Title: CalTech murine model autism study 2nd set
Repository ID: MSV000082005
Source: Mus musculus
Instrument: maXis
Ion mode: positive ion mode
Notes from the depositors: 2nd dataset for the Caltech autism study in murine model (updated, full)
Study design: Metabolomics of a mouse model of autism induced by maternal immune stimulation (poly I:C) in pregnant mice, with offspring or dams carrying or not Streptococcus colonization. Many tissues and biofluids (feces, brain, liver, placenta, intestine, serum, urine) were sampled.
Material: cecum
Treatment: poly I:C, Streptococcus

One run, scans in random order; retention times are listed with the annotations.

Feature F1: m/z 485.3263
95.086   0.139 <C7H11+> | 121.102   0.182 <C9H13+> | 133.101   0.130 <C10H13+> | 135.118   0.149 <C10H15+> | 145.105   0.125
147.117   0.156 <C11H15+> | 159.119   0.099 | 173.131   0.156 <C13H17+> | 183.116   0.113 <C14H15+> | 189.163   0.144 <C14H21+>
201.162   0.121 | 219.142   0.102 | 421.310   0.184 <C29H41O2+ (CH2O2 + H2O lost)> | 439.321   0.406 <C29H43O3+ (CH2O2 lost)> | 439.873   0.130
448.879   0.111 | 455.317   0.137 <C29H43O4+ (CH2O lost)> | 466.882   0.129 | 467.317   0.536 <C30H43O4+ (H2O lost)> | 468.313   0.150
475.887   0.101 | 485.328   1.000 <C30H45O5+ (precursor)>
Interpretation: The ion is C30H45O5+. (p = 1.00). tR 5.4 min.

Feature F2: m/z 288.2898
81.077   0.011 | 85.100   0.012 <C6H13+> | 88.074   0.014 | 95.086   0.021 <C7H11+> | 106.085   0.107 <C4H12NO2+>
133.098   0.011 | 149.061   0.011 | 151.077   0.009 | 165.101   0.009 | 171.063   0.008
187.108   0.008 | 193.030   0.007 | 209.117   0.009 | 233.116   0.009 | 236.160   0.007
249.188   0.010 | 272.083   0.007 | 275.133   0.009 | 281.156   0.016 | 284.136   0.009
286.707   0.009 | 288.290   1.000 <C17H38NO2+ (precursor)>
Interpretation: The ion is C17H38NO2+. (p = 0.95). tR 5.4 min.
Structure candidates for C17H34O2 [M+NH4]+, most likely first: FA 17:0, CCCCCCCCCCCCCCCCC(=O)O: 0.25 | Methyl hexadecanoate, CCCCCCCCCCCCCCCC(=O)OC: 0.20 | other: 0.55

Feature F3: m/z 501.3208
119.085   0.164 <C9H11+> | 133.103   0.097 | 147.118   0.129 <C11H15+> | 149.095   0.167 <C10H13O+> | 159.117   0.180 <C12H15+>
173.134   0.141 <C13H17+> | 175.149   0.168 <C13H19+> | 185.132   0.177 <C14H17+> | 189.126   0.110 | 203.141   0.099
221.154   0.124 <C14H21O2+> | 233.155   0.096 <C15H21O2+> | 355.225   0.108 <C23H31O3+> | 437.306   0.273 <C29H41O3+ (CH2O2 + H2O lost)> | 455.316   0.295 <C29H43O4+ (CH2O2 lost)>
456.319   0.171 | 465.299   0.302 <C30H41O4+ (2 H2O lost)> | 466.307   0.093 | 483.309   1.000 <C30H43O5+ (H2O lost)> | 484.313   0.310
485.322   0.109 | 501.320   0.984 <C30H45O6+ (precursor)>
Interpretation: The ion is C30H45O6+. (p = 1.00). tR 5.8 min.

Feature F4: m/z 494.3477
85.029   0.080 <C4H5O2+> | 123.045   0.132 <C7H7O2+> | 144.101   0.020 <C7H14NO2+> | 147.115   0.009 | 149.059   0.016 <C9H9O2+>
163.074   0.010 | 163.145   0.009 | 165.092   0.021 <C10H13O2+> | 305.245   0.035 | 306.255   0.010
333.243   0.156 <C21H33O3+> | 334.246   0.055 | 351.249   0.010 | 410.840   0.010 | 428.346   0.008
435.276   0.042 <C25H39O6+ (C3H9N lost)> | 439.355   0.008 | 453.327   0.009 | 457.366   0.010 | 473.355   0.009
492.370   0.013 | 494.348   1.000 <C28H48NO6+ (precursor)>
Interpretation: Level 3: CAR 21:4;O2 | C28H47NO6 | [M+H]+. tR 5.8 min.

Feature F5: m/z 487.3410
95.086   0.119 <C7H11+> | 119.086   0.099 <C9H11+> | 149.132   0.125 <C11H17+> | 161.135   0.095 | 163.149   0.120 <C12H19+>
173.133   0.080 <C13H17+> | 175.148   0.105 <C13H19+> | 177.163   0.083 <C13H21+> | 189.163   0.074 <C14H21+> | 193.157   0.074
203.179   0.079 <C15H23+> | 207.176   0.079 <C14H23O+> | 221.189   0.121 <C15H25O+> | 423.327   0.171 <C29H43O2+ (CH2O2 + H2O lost)> | 441.334   0.514 <C29H45O3+ (CH2O2 lost)>
442.340   0.139 | 451.322   0.168 <C30H43O3+ (2 H2O lost)> | 452.319   0.074 | 457.334   0.158 <C29H45O4+ (CH2O lost)> | 469.330   0.545 <C30H45O4+ (H2O lost)>
470.337   0.141 <C30H46O4+•> | 487.341   1.000 <C30H47O5+ (precursor)>
Interpretation: The ion is C30H47O5+. (p = 0.99). tR 5.3 min.

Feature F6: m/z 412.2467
85.029   0.212 <C4H5O2+> | 107.088   0.083 | 116.076   0.093 | 119.086   1.000 <C9H11+> | 135.081   0.494 <C9H11O+>
149.134   0.139 <C11H17+> | 177.095   0.081 | 219.172   0.089 | 254.195   0.083 | 271.177   0.101
271.227   0.760 <C16H31O3+> | 272.226   0.159 | 293.181   0.093 | 316.685   0.085 | 340.096   0.121
353.195   0.091 | 394.238   0.258 <C18H37NO6P+ (H2O lost)> | 395.298   0.159 | 401.764   0.089 | 410.254   0.113
410.313   0.206 | 412.244   0.891 <C18H39NO7P+ (precursor)>
Interpretation: Fragments are those of a lysophosphatidylethanolamine. Mass fits LPE 13:0, C18H38NO7P, as [M+H]+. tR 5.7 min.

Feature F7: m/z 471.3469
95.085   0.066 <C7H11+> | 109.102   0.079 <C8H13+> | 119.088   0.071 | 135.116   0.116 <C10H15+> | 145.101   0.083 <C11H13+>
147.119   0.082 | 159.115   0.068 | 161.132   0.146 <C12H17+> | 171.118   0.091 <C13H15+> | 173.133   0.096 <C13H17+>
177.162   0.082 | 187.147   0.146 | 189.164   0.090 <C14H21+> | 201.164   0.077 <C15H21+> | 277.182   0.114 <C17H25O3+>
407.329   0.077 <C29H43O+ (CH2O2 + H2O lost)> | 423.324   0.116 <C29H43O2+ (CH4O2 lost)> | 435.326   0.277 <C30H43O2+ (2 H2O lost)> | 453.335   0.688 <C30H45O3+ (H2O lost)> | 454.343   0.147 <C30H46O3+•>
469.330   0.136 | 471.346   1.000 <C30H47O4+ (precursor)>
Interpretation: Likely formula C30H46O4 ([M+H]+, ion C30H47O4+). (p = 0.72). tR 5.6 min.

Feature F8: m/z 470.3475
85.029   0.103 <C4H5O2+> | 111.081   0.011 <C7H11O+> | 121.100   0.021 <C9H13+> | 135.117   0.022 <C10H15+> | 144.102   0.017 <C7H14NO2+>
145.102   0.011 <C11H13+> | 147.122   0.011 | 149.131   0.014 | 161.133   0.017 <C12H17+> | 177.129   0.013
203.145   0.013 <C14H19O+> | 217.161   0.011 | 241.196   0.011 <C18H25+> | 259.211   0.015 | 277.216   0.080 <C18H29O2+>
278.217   0.012 | 361.233   0.022 | 379.248   0.025 | 380.254   0.012 | 423.328   0.011
451.318   0.016 | 470.347   1.000 <C26H48NO6+ (precursor)>
Interpretation: Level 3: CAR 19:2;O2 | C26H47NO6 | [M+H]+. tR 6.6 min.

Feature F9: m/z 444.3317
85.029   0.166 <C4H5O2+> | 109.106   0.023 | 130.081   0.035 | 144.101   0.072 | 159.114   0.023
171.118   0.024 <C13H15+> | 205.192   0.033 | 223.212   0.064 | 287.219   0.083 | 288.219   0.023 <C15H30NO4+>
325.239   0.037 <C19H33O4+> | 326.242   0.048 | 329.255   0.024 | 353.231   0.028 | 367.283   0.029 <C22H39O4+ (C2H7NO2 lost)>
368.289   0.024 | 411.842   0.028 | 425.342   0.052 | 427.335   0.022 | 441.312   0.023
442.360   0.033 | 444.333   1.000 <C24H46NO6+ (precursor)>
Interpretation: Fragments are those of a acylcarnitine. Mass fits CAR 17:1;O2, C24H45NO6, as [M+H]+. tR 6.2 min.

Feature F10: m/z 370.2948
83.061   0.018 | 85.029   0.304 <C4H5O2+> | 95.085   0.048 <C7H11+> | 109.103   0.019 | 121.103   0.030
128.142   0.019 <C8H18N+> | 135.118   0.045 <C10H15+> | 136.121   0.019 | 144.104   0.024 | 186.128   0.024 <C13H16N+>
191.176   0.047 | 209.191   0.035 <C14H25O+> | 224.161   0.023 | 255.035   0.023 | 257.225   0.017 <C19H29+>
268.793   0.020 | 311.217   0.054 | 313.235   0.019 | 355.260   0.024 | 368.274   0.052
368.337   0.023 | 370.294   1.000 <C21H40NO4+ (precursor)>
Interpretation: The ion is C21H40NO4+. (p = 0.99). tR 6.3 min.

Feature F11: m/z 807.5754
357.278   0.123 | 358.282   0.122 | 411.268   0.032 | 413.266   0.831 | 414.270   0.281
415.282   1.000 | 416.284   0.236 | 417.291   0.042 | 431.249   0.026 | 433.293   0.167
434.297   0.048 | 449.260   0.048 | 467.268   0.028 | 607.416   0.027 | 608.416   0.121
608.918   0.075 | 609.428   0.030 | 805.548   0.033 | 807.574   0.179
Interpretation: The ion is C48H80NaO8+. (p = 1.00). tR 6.4 min.

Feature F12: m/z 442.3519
81.070   0.009 <C6H9+> | 83.086   0.014 <C6H11+> | 85.029   0.165 <C4H5O2+> | 95.085   0.012 <C7H11+> | 97.100   0.008 <C7H13+>
109.101   0.012 <C8H13+> | 121.100   0.012 | 123.117   0.007 <C9H15+> | 135.115   0.010 | 144.101   0.031 <C7H14NO2+>
147.116   0.009 <C11H15+> | 161.135   0.009 | 165.129   0.007 <C11H17O+> | 175.151   0.008 | 203.180   0.008 <C15H23+>
231.175   0.010 <C16H23O+> | 245.227   0.010 | 249.185   0.013 | 263.238   0.007 <C18H31O+> | 439.359   0.014
440.359   0.025 | 442.352   1.000 <C25H48NO5+ (precursor)>
Interpretation: Fragments are those of a acylcarnitine. Mass fits CAR 18:1;O, C25H47NO5, as [M+H]+. tR 5.8 min.

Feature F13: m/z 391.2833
133.100   0.068 <C10H13+> | 147.117   0.143 <C11H15+> | 159.119   0.108 | 161.133   0.134 <C12H17+> | 173.132   0.074 <C13H17+>
201.167   0.077 | 211.150   0.067 <C16H19+> | 213.163   0.068 <C16H21+> | 215.179   0.116 <C16H23+> | 309.257   0.227 <C23H33+ (CH6O4 lost)>
310.261   0.067 | 327.267   0.346 <C23H35O+ (CH2O2 + H2O lost)> | 328.274   0.103 | 337.250   0.108 | 338.260   0.069
353.249   0.080 | 355.262   0.749 <C24H35O2+ (2 H2O lost)> | 356.267   0.174 | 373.273   1.000 <C24H37O3+ (H2O lost)> | 374.277   0.226
389.268   0.066 | 391.283   0.531 <C24H39O4+ (precursor)>
Interpretation: C24H38O4, [M+H]+: 12-Ketolithocholic acid or an isomer (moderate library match). CC(CCC(=O)O)C1CCC2C3CCC4CC(O)CCC4(C)C3CC(=O)C12C. tR 5.6 min.

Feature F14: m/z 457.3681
109.100   0.241 <C8H13+> | 121.100   0.234 <C9H13+> | 135.116   0.237 <C10H15+> | 145.102   0.276 <C11H13+> | 147.117   0.213 <C11H15+>
161.133   0.322 <C12H17+> | 173.132   0.275 <C13H17+> | 175.145   0.217 | 177.164   0.269 <C13H21+> | 187.148   0.249 <C14H19+>
195.176   0.385 <C13H23O+> | 215.180   0.235 <C16H23+> | 409.346   0.245 <C29H45O+ (CH4O2 lost)> | 419.845   0.644 | 420.347   0.336
421.345   0.625 <C30H45O+ (2 H2O lost)> | 427.846   0.423 | 429.355   0.299 | 436.850   0.230 | 439.357   1.000 <C30H47O2+ (H2O lost)>
440.365   0.267 <C30H48O2+•> | 457.366   0.985 <C30H49O3+ (precursor)>
Interpretation: The ion is C30H49O3+. (p = 0.99). tR 5.6 min.

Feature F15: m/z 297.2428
81.071   0.128 <C6H9+> | 93.069   0.082 <C7H9+> | 95.085   0.133 <C7H11+> | 107.084   0.107 | 109.099   0.212
121.099   0.111 | 135.084   0.085 | 135.115   0.121 | 137.135   0.085 | 161.132   0.094 <C12H17+>
175.149   0.076 | 179.141   0.066 | 181.123   0.074 <C11H17O2+> | 197.151   0.076 | 225.031   0.069
243.213   0.156 | 261.223   0.276 <C18H29O+ (2 H2O lost)> | 262.235   0.104 | 277.225   0.066 | 279.231   1.000 <C18H31O2+ (H2O lost)>
280.237   0.139 | 297.242   0.290 <C18H33O3+ (precursor)>
Interpretation: The ion is C18H33O3+. (p = 1.00). tR 5.8 min.

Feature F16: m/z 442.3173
83.086   0.073 <C6H11+> | 85.028   1.000 <C4H5O2+> | 95.086   0.082 <C7H11+> | 109.103   0.085 | 119.087   0.128 <C9H11+>
121.101   0.147 <C9H13+> | 135.117   0.121 <C10H15+> | 137.095   0.107 <C9H13O+> | 139.112   0.073 <C9H15O+> | 144.101   0.111 <C7H14NO2+>
153.128   0.091 <C10H17O+> | 161.133   0.116 <C12H17+> | 213.166   0.124 <C16H21+> | 231.178   0.106 | 249.184   0.296 <C16H25O2+>
250.188   0.107 | 263.236   0.088 <C18H31O+> | 351.218   0.074 | 409.839   0.107 | 422.354   0.079
439.355   0.109 | 440.358   0.223
Interpretation: [M+H]+ of CAR 17:2;O2, C24H43NO6 (rule-based lipid annotation). The places of the oxygens and of any double bond are not determined. tR 5.8 min.

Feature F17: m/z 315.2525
81.071   0.331 <C6H9+> | 93.071   0.086 <C7H9+> | 95.086   0.384 <C7H11+> | 109.102   0.228 <C8H13+> | 121.103   0.088
123.116   0.187 <C9H15+> | 124.119   0.102 | 135.118   0.141 <C10H15+> | 137.133   0.103 <C10H17+> | 141.126   0.078
155.108   0.086 | 161.132   0.083 <C12H17+> | 165.128   0.078 <C11H17O+> | 173.118   0.162 <C9H17O3+> | 179.144   0.067
195.029   0.144 | 239.154   0.065 | 261.222   0.241 <C18H29O+ (3 H2O lost)> | 279.232   1.000 <C18H31O2+ (2 H2O lost)> | 280.236   0.124
297.244   0.442 <C18H33O3+ (H2O lost)> | 307.200   0.080
Interpretation: The ion is C18H35O4+. (p = 1.00). tR 5.8 min.
